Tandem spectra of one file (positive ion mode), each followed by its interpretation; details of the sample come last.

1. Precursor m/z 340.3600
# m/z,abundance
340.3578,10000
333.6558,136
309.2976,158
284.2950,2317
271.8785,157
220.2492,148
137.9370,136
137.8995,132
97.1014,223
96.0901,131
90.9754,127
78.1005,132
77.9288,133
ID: Unassigned. RT 1344 s.

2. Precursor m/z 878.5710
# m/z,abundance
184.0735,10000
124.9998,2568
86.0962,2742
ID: phosphatidylcholine; PC 44:12; C52H80NO8P; [M+H]+. Only the total of carbons and double bonds is known. RT 1345 s.
Peak assignments: m/z 86.0962 C5H12N+; m/z 124.9998 C2H6O4P+; m/z 184.0735 C5H15NO4P+

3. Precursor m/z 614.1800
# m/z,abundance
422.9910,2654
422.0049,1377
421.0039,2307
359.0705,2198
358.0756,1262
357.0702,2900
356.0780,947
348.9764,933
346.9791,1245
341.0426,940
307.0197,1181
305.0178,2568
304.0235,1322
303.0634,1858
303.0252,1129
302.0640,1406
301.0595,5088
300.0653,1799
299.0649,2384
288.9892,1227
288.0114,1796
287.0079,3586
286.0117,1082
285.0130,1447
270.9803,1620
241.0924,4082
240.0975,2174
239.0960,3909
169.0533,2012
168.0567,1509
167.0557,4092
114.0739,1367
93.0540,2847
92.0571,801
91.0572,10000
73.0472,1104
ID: Not annotated. RT 1356 s.

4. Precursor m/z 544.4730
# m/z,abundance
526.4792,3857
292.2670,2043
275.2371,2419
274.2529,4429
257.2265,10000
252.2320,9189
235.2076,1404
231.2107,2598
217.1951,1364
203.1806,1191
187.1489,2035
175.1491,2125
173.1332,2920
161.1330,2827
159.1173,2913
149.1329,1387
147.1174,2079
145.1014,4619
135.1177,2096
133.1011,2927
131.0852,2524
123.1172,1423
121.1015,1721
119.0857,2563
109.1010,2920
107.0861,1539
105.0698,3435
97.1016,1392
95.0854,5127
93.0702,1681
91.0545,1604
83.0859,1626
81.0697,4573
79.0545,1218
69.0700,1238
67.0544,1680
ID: Ion formula C35H62NO3+; adduct and structure open. RT 1358 s.
Peak assignments: m/z 67.0544 C5H7+; m/z 69.0700 C5H9+; m/z 79.0545 C6H7+; m/z 81.0697 C6H9+; m/z 83.0859 C6H11+; m/z 91.0545 C7H7+; m/z 93.0702 C7H9+; m/z 95.0854 C7H11+; m/z 97.1016 C7H13+; m/z 105.0698 C8H9+; m/z 107.0861 C8H11+; m/z 109.1010 C8H13+; m/z 119.0857 C9H11+; m/z 121.1015 C9H13+; m/z 123.1172 C9H15+; m/z 131.0852 C10H11+; m/z 133.1011 C10H13+; m/z 135.1177 C10H15+; m/z 145.1014 C11H13+; m/z 147.1174 C11H15+; m/z 149.1329 C11H17+; m/z 159.1173 C12H15+; m/z 161.1330 C12H17+; m/z 173.1332 C13H17+; m/z 175.1491 C13H19+; m/z 187.1489 C14H19+; m/z 217.1951 C16H25+; m/z 231.2107 C17H27+; m/z 252.2320 C16H30NO+; m/z 257.2265 C19H29+; m/z 274.2529 C19H32N+; m/z 275.2371 C19H31O+

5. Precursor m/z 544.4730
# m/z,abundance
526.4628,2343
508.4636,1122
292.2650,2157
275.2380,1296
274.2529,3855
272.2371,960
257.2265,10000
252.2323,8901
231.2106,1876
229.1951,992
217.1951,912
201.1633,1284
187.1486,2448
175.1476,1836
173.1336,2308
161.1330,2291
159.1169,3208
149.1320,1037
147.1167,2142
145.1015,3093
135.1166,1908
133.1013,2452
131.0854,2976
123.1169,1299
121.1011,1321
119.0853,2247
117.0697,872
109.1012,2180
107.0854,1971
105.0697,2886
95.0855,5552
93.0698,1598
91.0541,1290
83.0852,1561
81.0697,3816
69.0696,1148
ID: Ion formula C35H62NO3+; adduct and structure open. RT 1360 s.
Peak assignments: m/z 69.0696 C5H9+; m/z 81.0697 C6H9+; m/z 83.0852 C6H11+; m/z 91.0541 C7H7+; m/z 93.0698 C7H9+; m/z 95.0855 C7H11+; m/z 105.0697 C8H9+; m/z 107.0854 C8H11+; m/z 109.1012 C8H13+; m/z 117.0697 C9H9+; m/z 119.0853 C9H11+; m/z 121.1011 C9H13+; m/z 123.1169 C9H15+; m/z 131.0854 C10H11+; m/z 133.1013 C10H13+; m/z 135.1166 C10H15+; m/z 145.1015 C11H13+; m/z 147.1167 C11H15+; m/z 149.1320 C11H17+; m/z 159.1169 C12H15+; m/z 161.1330 C12H17+; m/z 175.1476 C13H19+; m/z 187.1486 C14H19+; m/z 201.1633 C15H21+; m/z 217.1951 C16H25+; m/z 229.1951 C17H25+; m/z 231.2106 C17H27+; m/z 252.2323 C16H30NO+; m/z 257.2265 C19H29+; m/z 272.2371 C19H30N+; m/z 274.2529 C19H32N+; m/z 526.4628 C35H60NO2+ loss of H2O

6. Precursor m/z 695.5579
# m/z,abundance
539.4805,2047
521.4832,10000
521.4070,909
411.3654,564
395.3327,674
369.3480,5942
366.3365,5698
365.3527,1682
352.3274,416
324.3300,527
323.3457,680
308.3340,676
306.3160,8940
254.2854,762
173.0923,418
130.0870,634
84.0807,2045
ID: Unassigned. RT 1365 s.

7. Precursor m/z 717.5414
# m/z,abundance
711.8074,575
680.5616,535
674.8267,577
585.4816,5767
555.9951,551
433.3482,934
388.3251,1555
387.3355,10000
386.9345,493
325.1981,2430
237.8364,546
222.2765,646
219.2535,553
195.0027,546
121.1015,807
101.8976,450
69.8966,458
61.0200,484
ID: Unassigned. RT 1365 s.

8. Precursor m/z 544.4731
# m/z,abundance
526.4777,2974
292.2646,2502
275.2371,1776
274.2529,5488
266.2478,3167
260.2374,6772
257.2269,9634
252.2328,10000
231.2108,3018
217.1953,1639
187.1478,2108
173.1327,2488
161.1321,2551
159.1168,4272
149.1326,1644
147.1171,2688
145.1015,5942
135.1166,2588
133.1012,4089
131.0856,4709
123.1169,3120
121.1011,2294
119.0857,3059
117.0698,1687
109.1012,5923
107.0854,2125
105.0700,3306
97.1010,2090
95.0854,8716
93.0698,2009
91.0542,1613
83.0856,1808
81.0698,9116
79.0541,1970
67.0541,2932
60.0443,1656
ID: Ion formula C35H62NO3+; adduct and structure open. RT 1368 s.
Peak assignments: m/z 60.0443 C2H6NO+; m/z 67.0541 C5H7+; m/z 79.0541 C6H7+; m/z 81.0698 C6H9+; m/z 83.0856 C6H11+; m/z 91.0542 C7H7+; m/z 93.0698 C7H9+; m/z 95.0854 C7H11+; m/z 97.1010 C7H13+; m/z 105.0700 C8H9+; m/z 107.0854 C8H11+; m/z 109.1012 C8H13+; m/z 117.0698 C9H9+; m/z 119.0857 C9H11+; m/z 121.1011 C9H13+; m/z 123.1169 C9H15+; m/z 131.0856 C10H11+; m/z 133.1012 C10H13+; m/z 135.1166 C10H15+; m/z 145.1015 C11H13+; m/z 147.1171 C11H15+; m/z 149.1326 C11H17+; m/z 159.1168 C12H15+; m/z 161.1321 C12H17+; m/z 173.1327 C13H17+; m/z 187.1478 C14H19+; m/z 217.1953 C16H25+; m/z 231.2108 C17H27+; m/z 252.2328 C16H30NO+; m/z 257.2269 C19H29+; m/z 260.2374 C18H30N+; m/z 266.2478 C17H32NO+; m/z 274.2529 C19H32N+; m/z 275.2371 C19H31O+

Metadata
Source given for the study: environmental samples
MS platform: Q Exactive
Study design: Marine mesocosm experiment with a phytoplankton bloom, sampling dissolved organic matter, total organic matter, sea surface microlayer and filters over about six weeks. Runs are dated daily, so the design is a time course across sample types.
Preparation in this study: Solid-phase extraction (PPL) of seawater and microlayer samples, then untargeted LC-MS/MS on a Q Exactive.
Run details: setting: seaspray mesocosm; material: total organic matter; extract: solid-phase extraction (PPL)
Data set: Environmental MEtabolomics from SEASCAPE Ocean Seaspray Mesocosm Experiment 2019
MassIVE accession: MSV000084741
